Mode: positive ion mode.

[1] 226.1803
173.133;100 (C13H17+ (loss of 2 H2O + NH3))
81.070;80 (C6H9+)
95.086;72 (C7H11+)
107.086;51 (C8H11+)
131.086;44 (C10H11+ (loss of C3H13NO2))
226.181;34 (C13H24NO2+ precursor)
163.148;31 (C12H19+ (loss of CH5NO2))
93.070;30 (C7H9+)
191.143;24 (C13H19O+ (loss of H2O + NH3))
209.154;23 (C13H21O2+ (loss of NH3))
79.054;21 (C6H7+)
121.101;21 (C9H13+)
149.133;21 (C11H17+ (loss of C2H7NO2))
147.117;17 (C11H15+ (loss of C2H9NO2))
Which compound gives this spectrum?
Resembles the [M+H-H2O]+ spectrum of Brassylic acid (O=C(O)CCCCCCCCCCCC(=O)O, m/z 227.1642); the precursor differs by +HN -O. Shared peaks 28, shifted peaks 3. That gives C13H24NO2+. Reads as O replaced by NH (such as acid to amide). The formula is firmer than the structure. Observed at 11.4 min.

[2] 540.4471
89.060;100
133.086;68
327.202;26 (C14H31O8+)
196.170;24 (C12H22NO+)
177.113;18
85.101;12 (C6H13+)
210.185;9 (C13H24NO+)
523.422;9 (C28H59O8+ (loss of NH3))
213.196;8
477.443;6
111.117;5 (C8H15+)
239.149;4
285.280;4
87.044;4
Identity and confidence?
The ion is C28H62NO8+. Likely class: Organooxygen compounds. Observed at 11.4 min.

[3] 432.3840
133.101;100 (C10H13+)
93.070;99 (C7H9+)
151.112;68 (C10H15O+)
168.138;36 (C10H18NO+)
432.385;25 (C28H50NO2+ precursor)
110.096;18 (C7H12N+)
282.280;15 (C18H36NO+)
150.128;14 (C10H16N+)
91.054;9 (C7H7+)
81.070;9 (C6H9+)
105.070;8 (C8H9+)
109.101;8 (C8H13+)
414.300;8
107.086;6 (C8H11+)
What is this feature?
Ion C28H50NO2+, likely [M+H]+ of C28H49NO2; structure open. Observed at 11.5 min.

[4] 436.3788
172.133;100 (C9H18NO2+)
154.123;69 (C9H16NO+)
109.101;12 (C8H13+)
436.378;7 (C27H50NO3+ precursor)
140.107;7 (C8H14NO+)
95.086;6 (C7H11+)
201.112;6
418.367;4 (C27H48NO2+ (loss of H2O))
137.096;4
147.065;4
129.055;4
81.070;3
111.044;3
119.086;2
Identity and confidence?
Ion C27H50NO3+, likely [M+H]+ of C27H49NO3; structure open. Observed at 11.5 min.

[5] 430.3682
93.070;100 (C7H9+)
133.101;98 (C10H13+)
151.112;67 (C10H15O+)
168.138;49 (C10H18NO+)
430.368;48 (C28H48NO2+ precursor)
110.097;24 (C7H12N+)
81.070;16 (C6H9+)
150.128;14 (C10H16N+)
109.101;12 (C8H13+)
95.086;11 (C7H11+)
105.070;9 (C8H9+)
107.086;9 (C8H11+)
91.054;8 (C7H7+)
263.238;8 (C18H31O+)
Which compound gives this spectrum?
The ion is C28H48NO2+. Observed at 11.5 min.

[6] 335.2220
159.117;100 (C12H15+)
185.133;88 (C14H17+)
271.206;71 (C19H27O+ (loss of CH2O2 + H2O))
201.164;53 (C15H21+)
289.216;41 (C19H29O2+ (loss of CH2O2))
299.201;32 (C20H27O2+ (loss of 2 H2O))
317.211;26 (C20H29O3+ (loss of H2O))
229.159;24 (C16H21O+)
291.196;22 (C18H27O3+ (loss of C2H4O))
243.211;21 (C18H27+ (loss of C2H4O4))
205.123;11 (C13H17O2+)
199.148;11 (C15H19+)
253.195;10 (C19H25+ (loss of CH6O4))
173.133;9 (C13H17+)
Identity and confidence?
The ion is C20H31O4+. Observed at 11.5 min.

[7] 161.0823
161.082;100 (C8H9N4+ precursor)
121.064;93 (C6H7N3+•)
120.056;72 (C6H6N3+ (loss of C2H3N))
93.045;20 (C5H5N2+ (loss of C3H4N2))
138.066;14
79.029;14 (C4H3N2+ (loss of C4H6N2))
134.072;13 (C7H8N3+ (loss of HCN))
119.061;4
95.060;3
96.044;3
111.055;2
107.060;2
105.070;2
108.056;2
Which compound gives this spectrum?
The ion is C8H9N4+. Observed at 11.6 min.

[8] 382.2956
128.071;100 (C6H10NO2+)
172.097;98 (C8H14NO3+)
228.160;69 (C12H22NO3+)
128.107;35 (C7H14NO+)
84.081;27 (C5H10N+)
184.133;23 (C10H18NO2+)
81.070;8 (C6H9+)
137.133;4
112.076;3
95.086;2
155.143;2
337.255;1
What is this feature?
Tentative composition C22H40NO4+. Observed at 11.6 min.

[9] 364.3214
82.065;100 (C5H8N+)
100.076;45 (C5H10NO+)
201.112;39
83.049;25 (C5H7O+)
129.055;22
147.065;16
111.044;15 (C6H7O2+)
151.097;12
101.060;8 (C5H9O2+)
89.060;7
183.102;6
95.085;4 (C7H11+)
329.157;4
81.070;3
Identity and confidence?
The ion is C23H42NO2+. Observed at 11.6 min.

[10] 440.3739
201.164;100 (C15H21+)
219.175;99 (C15H23O+)
237.185;59 (C15H25O2+)
161.133;47 (C12H17+)
137.133;43 (C10H17+)
81.070;41 (C6H9+)
95.086;19 (C7H11+)
237.149;18 (C14H21O3+)
391.324;17
145.101;16 (C11H13+)
159.117;16 (C12H15+)
255.196;14 (C15H27O3+)
105.070;13 (C8H9+)
121.101;11 (C9H13+)
Annotation?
The ion is C26H50NO4+. Observed at 11.6 min.

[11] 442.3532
239.164;100 (C14H23O3+)
221.154;45 (C14H21O2+)
238.217;37 (C15H28NO+)
85.065;19 (C5H9O+)
81.070;18 (C6H9+)
203.142;17 (C14H19O+)
113.060;16 (C6H9O2+)
393.300;15 (C24H41O4+ (loss of CH7NO))
95.086;14 (C7H11+)
185.133;12 (C14H17+)
109.101;12 (C8H13+)
83.086;10 (C6H11+)
105.070;10 (C8H9+)
107.085;9 (C8H11+)
What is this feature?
The ion is C25H48NO5+. Observed at 11.7 min.

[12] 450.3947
186.149;100 (C10H20NO2+)
154.123;59 (C9H16NO+)
109.101;11 (C8H13+)
168.138;7 (C10H18NO+)
450.397;6 (C28H52NO3+ precursor)
137.096;4 (C9H13O+)
95.086;4
81.070;3
119.086;2
418.369;2
93.070;2
136.112;2
111.117;2
107.086;2
What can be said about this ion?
The ion is C28H52NO3+. Observed at 11.7 min.

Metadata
Source given for the study: environmental samples
Mass spectrometer: Q Exactive
Study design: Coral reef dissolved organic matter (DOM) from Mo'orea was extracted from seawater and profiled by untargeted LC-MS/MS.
Method: Q Exactive LC-MS/MS, PPL extract
Material: seawater DOM (PPL extract)
Setting: coral reef, Mo'orea
Project: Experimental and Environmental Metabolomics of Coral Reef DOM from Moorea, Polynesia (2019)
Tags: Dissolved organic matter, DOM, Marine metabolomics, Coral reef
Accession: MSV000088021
